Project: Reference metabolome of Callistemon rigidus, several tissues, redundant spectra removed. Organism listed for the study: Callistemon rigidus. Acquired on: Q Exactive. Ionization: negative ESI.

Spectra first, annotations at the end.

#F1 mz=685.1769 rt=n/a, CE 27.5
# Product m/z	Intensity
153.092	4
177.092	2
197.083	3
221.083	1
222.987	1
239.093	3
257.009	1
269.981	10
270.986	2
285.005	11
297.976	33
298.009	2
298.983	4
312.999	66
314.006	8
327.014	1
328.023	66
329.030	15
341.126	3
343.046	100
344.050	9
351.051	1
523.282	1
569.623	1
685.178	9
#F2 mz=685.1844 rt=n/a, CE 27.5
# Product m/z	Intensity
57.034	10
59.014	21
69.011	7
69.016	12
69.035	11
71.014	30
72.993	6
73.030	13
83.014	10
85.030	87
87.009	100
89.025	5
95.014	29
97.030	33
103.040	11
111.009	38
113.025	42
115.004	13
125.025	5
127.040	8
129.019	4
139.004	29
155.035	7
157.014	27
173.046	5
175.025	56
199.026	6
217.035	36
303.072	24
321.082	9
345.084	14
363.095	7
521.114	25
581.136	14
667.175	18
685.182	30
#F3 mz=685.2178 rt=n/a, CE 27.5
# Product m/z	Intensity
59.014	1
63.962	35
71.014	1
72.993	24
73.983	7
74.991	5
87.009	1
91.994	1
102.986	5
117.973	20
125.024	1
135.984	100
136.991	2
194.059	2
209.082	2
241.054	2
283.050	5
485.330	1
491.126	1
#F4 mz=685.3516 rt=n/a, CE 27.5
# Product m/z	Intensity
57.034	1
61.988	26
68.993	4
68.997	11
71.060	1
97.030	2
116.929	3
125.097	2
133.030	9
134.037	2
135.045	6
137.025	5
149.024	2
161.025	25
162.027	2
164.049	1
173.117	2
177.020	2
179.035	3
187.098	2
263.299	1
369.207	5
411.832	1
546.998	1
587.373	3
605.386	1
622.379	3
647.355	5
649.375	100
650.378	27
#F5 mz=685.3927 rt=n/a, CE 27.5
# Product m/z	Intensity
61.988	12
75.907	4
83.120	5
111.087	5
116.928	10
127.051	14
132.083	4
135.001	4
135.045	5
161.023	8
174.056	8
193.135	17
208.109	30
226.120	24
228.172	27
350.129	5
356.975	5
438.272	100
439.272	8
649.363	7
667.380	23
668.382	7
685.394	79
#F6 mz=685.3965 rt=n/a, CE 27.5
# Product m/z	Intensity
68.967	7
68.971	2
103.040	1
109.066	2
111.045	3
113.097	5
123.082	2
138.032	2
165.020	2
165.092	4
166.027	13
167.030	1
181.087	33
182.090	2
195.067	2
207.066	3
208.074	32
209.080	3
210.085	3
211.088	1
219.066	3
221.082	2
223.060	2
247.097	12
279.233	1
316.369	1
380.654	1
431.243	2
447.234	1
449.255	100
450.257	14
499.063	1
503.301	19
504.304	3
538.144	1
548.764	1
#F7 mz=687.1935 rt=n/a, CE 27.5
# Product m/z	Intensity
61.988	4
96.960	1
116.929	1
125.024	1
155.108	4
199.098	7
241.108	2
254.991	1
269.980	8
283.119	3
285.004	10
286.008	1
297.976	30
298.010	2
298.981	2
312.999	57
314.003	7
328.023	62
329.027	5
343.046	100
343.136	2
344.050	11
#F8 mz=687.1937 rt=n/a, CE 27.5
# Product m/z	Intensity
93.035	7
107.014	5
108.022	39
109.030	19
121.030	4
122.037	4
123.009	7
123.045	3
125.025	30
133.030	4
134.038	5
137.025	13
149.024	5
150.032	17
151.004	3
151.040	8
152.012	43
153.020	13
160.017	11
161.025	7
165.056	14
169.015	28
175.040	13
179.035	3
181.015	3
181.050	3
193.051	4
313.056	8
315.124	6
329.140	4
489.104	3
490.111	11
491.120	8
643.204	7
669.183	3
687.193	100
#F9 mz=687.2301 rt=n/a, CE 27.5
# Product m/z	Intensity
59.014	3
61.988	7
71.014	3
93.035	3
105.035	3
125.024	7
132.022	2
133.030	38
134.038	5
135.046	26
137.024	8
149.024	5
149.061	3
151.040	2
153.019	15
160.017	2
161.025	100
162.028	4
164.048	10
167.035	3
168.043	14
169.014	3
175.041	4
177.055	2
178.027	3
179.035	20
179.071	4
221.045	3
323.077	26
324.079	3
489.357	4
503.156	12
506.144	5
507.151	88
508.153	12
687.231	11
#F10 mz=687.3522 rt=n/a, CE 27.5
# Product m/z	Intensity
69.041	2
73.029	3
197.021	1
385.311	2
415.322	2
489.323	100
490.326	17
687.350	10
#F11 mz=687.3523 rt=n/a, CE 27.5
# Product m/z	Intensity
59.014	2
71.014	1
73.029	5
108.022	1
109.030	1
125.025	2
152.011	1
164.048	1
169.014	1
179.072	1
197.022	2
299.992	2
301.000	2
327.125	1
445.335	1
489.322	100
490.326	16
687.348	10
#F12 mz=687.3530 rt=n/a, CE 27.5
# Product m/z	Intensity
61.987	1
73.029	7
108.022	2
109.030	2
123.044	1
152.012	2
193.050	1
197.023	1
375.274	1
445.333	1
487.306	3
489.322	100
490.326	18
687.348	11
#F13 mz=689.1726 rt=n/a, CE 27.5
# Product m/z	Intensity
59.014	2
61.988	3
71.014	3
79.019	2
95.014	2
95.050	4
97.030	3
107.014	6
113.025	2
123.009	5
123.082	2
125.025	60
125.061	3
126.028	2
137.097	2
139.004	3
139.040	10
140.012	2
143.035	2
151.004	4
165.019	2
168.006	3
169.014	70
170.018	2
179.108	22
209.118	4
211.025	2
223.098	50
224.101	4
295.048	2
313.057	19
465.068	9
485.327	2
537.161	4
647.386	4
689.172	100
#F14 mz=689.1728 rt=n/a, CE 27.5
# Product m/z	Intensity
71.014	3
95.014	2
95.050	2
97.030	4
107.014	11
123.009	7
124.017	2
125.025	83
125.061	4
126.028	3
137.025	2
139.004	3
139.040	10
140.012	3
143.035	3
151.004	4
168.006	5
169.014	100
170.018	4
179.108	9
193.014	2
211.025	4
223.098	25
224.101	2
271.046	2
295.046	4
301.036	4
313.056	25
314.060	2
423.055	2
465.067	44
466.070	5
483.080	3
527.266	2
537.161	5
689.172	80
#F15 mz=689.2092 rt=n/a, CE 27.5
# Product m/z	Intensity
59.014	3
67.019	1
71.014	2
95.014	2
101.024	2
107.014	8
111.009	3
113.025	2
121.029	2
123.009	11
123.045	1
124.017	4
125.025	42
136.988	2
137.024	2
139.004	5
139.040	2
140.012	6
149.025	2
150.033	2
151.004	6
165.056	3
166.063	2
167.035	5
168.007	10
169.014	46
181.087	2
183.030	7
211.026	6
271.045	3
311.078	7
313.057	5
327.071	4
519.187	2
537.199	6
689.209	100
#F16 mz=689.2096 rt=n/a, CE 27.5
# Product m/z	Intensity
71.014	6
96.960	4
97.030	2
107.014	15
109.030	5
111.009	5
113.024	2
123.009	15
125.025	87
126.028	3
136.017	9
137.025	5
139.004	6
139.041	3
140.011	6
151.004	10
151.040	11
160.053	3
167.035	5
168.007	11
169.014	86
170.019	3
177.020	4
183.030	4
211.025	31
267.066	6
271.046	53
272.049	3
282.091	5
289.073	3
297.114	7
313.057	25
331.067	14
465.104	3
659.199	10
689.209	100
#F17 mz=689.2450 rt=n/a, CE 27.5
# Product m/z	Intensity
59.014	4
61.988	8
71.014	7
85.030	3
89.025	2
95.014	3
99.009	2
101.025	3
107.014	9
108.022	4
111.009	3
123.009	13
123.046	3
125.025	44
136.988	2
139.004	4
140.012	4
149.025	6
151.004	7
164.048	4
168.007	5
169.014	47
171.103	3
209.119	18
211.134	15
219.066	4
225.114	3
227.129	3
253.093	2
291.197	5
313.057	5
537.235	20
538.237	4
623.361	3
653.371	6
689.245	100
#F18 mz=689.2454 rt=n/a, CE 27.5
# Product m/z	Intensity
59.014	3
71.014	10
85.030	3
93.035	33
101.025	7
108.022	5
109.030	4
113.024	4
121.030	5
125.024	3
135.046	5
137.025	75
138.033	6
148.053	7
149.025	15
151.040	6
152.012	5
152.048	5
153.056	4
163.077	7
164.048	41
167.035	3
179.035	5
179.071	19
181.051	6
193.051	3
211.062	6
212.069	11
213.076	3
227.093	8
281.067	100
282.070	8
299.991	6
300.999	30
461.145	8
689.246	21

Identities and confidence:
F1 (685.1769): Likely formula C33H34O16 ([M-H]-, ion C33H33O16-). Class: Tannins.
Peak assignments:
- m/z 329.030 C16H9O8-
- m/z 343.046 C17H11O8-
- m/z 685.178 C33H33O16- precursor
F2 (685.1844): Likely formula C26H38O21 ([M-H]-, ion C26H37O21-). Class: Organooxygen compounds. Estimated probability 0.95.
Peak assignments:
- m/z 57.034 C3H5O-
- m/z 59.014 C2H3O2-
- m/z 69.035 C4H5O-
- m/z 71.014 C3H3O2-
- m/z 72.993 C2HO3-
- m/z 73.030 C3H5O2-
- m/z 83.014 C4H3O2-
- m/z 85.030 C4H5O2-
- m/z 87.009 C3H3O3-
- m/z 89.025 C3H5O3-
- m/z 95.014 C5H3O2-
- m/z 97.030 C5H5O2-
- m/z 103.040 C4H7O3-
- m/z 111.009 C5H3O3-
- m/z 113.025 C5H5O3-
- m/z 115.004 C4H3O4-
- m/z 125.025 C6H5O3-
- m/z 127.040 C6H7O3-
- m/z 129.019 C5H5O4-
- m/z 155.035 C7H7O4-
- m/z 157.014 C6H5O5-
- m/z 173.046 C7H9O5-
- m/z 175.025 C6H7O6-
- m/z 199.026 C8H7O6-
- m/z 217.035 C8H9O7-
- m/z 303.072 C12H15O9-
- m/z 321.082 C12H17O10-
- m/z 345.084 C14H17O10-
- m/z 363.095 C14H19O11-
- m/z 521.114 C20H25O16-
- m/z 581.136 C22H29O18-
- m/z 667.175 C26H35O20- (loss of H2O)
- m/z 685.182 C26H37O21- precursor
F3 (685.2178): No confident match or formula.
F4 (685.3516): Composition C39H54ClO8-; not identified further.
Peak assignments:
- m/z 133.030 C8H5O2-
- m/z 135.045 C8H7O2-
- m/z 137.025 C7H5O3-
- m/z 161.025 C9H5O3-
- m/z 369.207 C23H29O4-
- m/z 649.375 C39H53O8- (loss of HCl)
F5 (685.3927): Unassigned.
F6 (685.3965): Unknown.
F7 (687.1935): No annotation.
F8 (687.1937): Likely formula C33H36O16 ([M-H]-, ion C33H35O16-). Estimated probability 0.81.
Peak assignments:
- m/z 93.035 C6H5O-
- m/z 108.022 C6H4O2-•
- m/z 109.030 C6H5O2-
- m/z 121.030 C7H5O2-
- m/z 123.045 C7H7O2-
- m/z 125.025 C6H5O3-
- m/z 133.030 C8H5O2-
- m/z 134.038 C8H6O2-•
- m/z 137.025 C7H5O3-
- m/z 149.024 C8H5O3-
- m/z 150.032 C8H6O3-•
- m/z 151.040 C8H7O3-
- m/z 152.012 C7H4O4-•
- m/z 153.020 C7H5O4-
- m/z 161.025 C9H5O3-
- m/z 165.056 C9H9O3-
- m/z 169.015 C7H5O5-
- m/z 175.040 C10H7O3-
- m/z 179.035 C9H7O4-
- m/z 181.015 C8H5O5-
- m/z 181.050 C9H9O4-
- m/z 193.051 C10H9O4-
- m/z 313.056 C13H13O9-
- m/z 315.124 C18H19O5-
- m/z 329.140 C19H21O5-
- m/z 489.104 C23H21O12-
- m/z 490.111 C23H22O12-•
- m/z 491.120 C23H23O12-
- m/z 643.204 C32H35O14- (loss of CO2)
- m/z 669.183 C33H33O15- (loss of H2O)
- m/z 687.193 C33H35O16- precursor
F9 (687.2301): Likely formula C34H40O15 ([M-H]-, ion C34H39O15-). Estimated probability 0.98.
Peak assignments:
- m/z 125.024 C6H5O3-
- m/z 133.030 C8H5O2-
- m/z 135.046 C8H7O2-
- m/z 137.024 C7H5O3-
- m/z 149.024 C8H5O3-
- m/z 153.019 C7H5O4-
- m/z 161.025 C9H5O3-
- m/z 168.043 C8H8O4-•
- m/z 175.041 C10H7O3-
- m/z 179.035 C9H7O4-
- m/z 179.071 C10H11O3-
- m/z 323.077 C15H15O8-
- m/z 503.156 C25H27O11-
- m/z 507.151 C24H27O12-
- m/z 687.231 C34H39O15- precursor
F10 (687.3522): No annotation.
F11 (687.3523): No confident match or formula.
F12 (687.3530): Not annotated.
F13 (689.1726): Likely formula C32H34O17 ([M-H]-, ion C32H33O17-). Estimated probability 0.96.
Peak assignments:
- m/z 71.014 C3H3O2-
- m/z 95.050 C6H7O-
- m/z 97.030 C5H5O2-
- m/z 125.025 C6H5O3-
- m/z 139.040 C7H7O3-
- m/z 169.014 C7H5O5-
- m/z 179.108 C11H15O2-
- m/z 209.118 C12H17O3-
- m/z 223.098 C12H15O4-
- m/z 313.057 C13H13O9-
- m/z 465.068 C20H17O13-
- m/z 537.161 C25H29O13-
- m/z 689.172 C32H33O17- precursor
F14 (689.1728): Composition C32H33O17-; not identified further. Estimated probability 0.99.
Peak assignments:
- m/z 97.030 C5H5O2-
- m/z 125.025 C6H5O3-
- m/z 139.040 C7H7O3-
- m/z 169.014 C7H5O5-
- m/z 179.108 C11H15O2-
- m/z 223.098 C12H15O4-
- m/z 301.036 C15H9O7-
- m/z 313.056 C13H13O9-
- m/z 465.067 C20H17O13-
- m/z 537.161 C25H29O13-
- m/z 689.172 C32H33O17- precursor
F15 (689.2092): Likely formula C33H38O16 ([M-H]-, ion C33H37O16-). Estimated probability 0.96.
Peak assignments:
- m/z 59.014 C2H3O2-
- m/z 71.014 C3H3O2-
- m/z 95.014 C5H3O2-
- m/z 111.009 C5H3O3-
- m/z 121.029 C7H5O2-
- m/z 125.025 C6H5O3-
- m/z 137.024 C7H5O3-
- m/z 139.040 C7H7O3-
- m/z 140.012 C6H4O4-•
- m/z 149.025 C8H5O3-
- m/z 165.056 C9H9O3-
- m/z 167.035 C8H7O4-
- m/z 168.007 C7H4O5-•
- m/z 169.014 C7H5O5-
- m/z 183.030 C8H7O5-
- m/z 211.026 C9H7O6-
- m/z 271.045 C11H11O8-
- m/z 311.078 C14H15O8-
- m/z 313.057 C13H13O9-
- m/z 519.187 C26H31O11-
- m/z 537.199 C26H33O12-
- m/z 689.209 C33H37O16- precursor
F16 (689.2096): Likely formula C33H38O16 ([M-H]-, ion C33H37O16-).
Peak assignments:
- m/z 71.014 C3H3O2-
- m/z 109.030 C6H5O2-
- m/z 111.009 C5H3O3-
- m/z 125.025 C6H5O3-
- m/z 137.025 C7H5O3-
- m/z 151.040 C8H7O3-
- m/z 167.035 C8H7O4-
- m/z 168.007 C7H4O5-•
- m/z 169.014 C7H5O5-
- m/z 177.020 C9H5O4-
- m/z 183.030 C8H7O5-
- m/z 211.025 C9H7O6-
- m/z 267.066 C16H11O4-
- m/z 271.046 C11H11O8-
- m/z 297.114 C18H17O4-
- m/z 313.057 C13H13O9-
- m/z 331.067 C13H15O10-
- m/z 659.199 C32H35O15- (loss of CH2O)
- m/z 689.209 C33H37O16- precursor
F17 (689.2450): Tentative composition C34H41O15-. Estimated probability 0.82.
Peak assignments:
- m/z 59.014 C2H3O2-
- m/z 71.014 C3H3O2-
- m/z 85.030 C4H5O2-
- m/z 89.025 C3H5O3-
- m/z 95.014 C5H3O2-
- m/z 99.009 C4H3O3-
- m/z 101.025 C4H5O3-
- m/z 111.009 C5H3O3-
- m/z 123.046 C7H7O2-
- m/z 125.025 C6H5O3-
- m/z 149.025 C8H5O3-
- m/z 168.007 C7H4O5-•
- m/z 169.014 C7H5O5-
- m/z 171.103 C9H15O3-
- m/z 209.119 C12H17O3-
- m/z 211.134 C12H19O3-
- m/z 219.066 C12H11O4-
- m/z 225.114 C12H17O4-
- m/z 227.129 C12H19O4-
- m/z 253.093 C9H17O8-
- m/z 291.197 C18H27O3-
- m/z 313.057 C13H13O9-
- m/z 537.235 C27H37O11-
- m/z 689.245 C34H41O15- precursor
F18 (689.2454): Tentative composition C34H41O15-. Estimated probability 0.83.
Peak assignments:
- m/z 71.014 C3H3O2-
- m/z 93.035 C6H5O-
- m/z 101.025 C4H5O3-
- m/z 109.030 C6H5O2-
- m/z 113.024 C5H5O3-
- m/z 121.030 C7H5O2-
- m/z 135.046 C8H7O2-
- m/z 137.025 C7H5O3-
- m/z 149.025 C8H5O3-
- m/z 151.040 C8H7O3-
- m/z 153.056 C8H9O3-
- m/z 163.077 C10H11O2-
- m/z 164.048 C9H8O3-•
- m/z 179.035 C9H7O4-
- m/z 179.071 C10H11O3-
- m/z 181.051 C9H9O4-
- m/z 211.062 C10H11O5-
- m/z 212.069 C10H12O5-•
- m/z 227.093 C11H15O5-
- m/z 281.067 C13H13O7-
- m/z 461.145 C23H25O10-
- m/z 689.246 C34H41O15- precursor
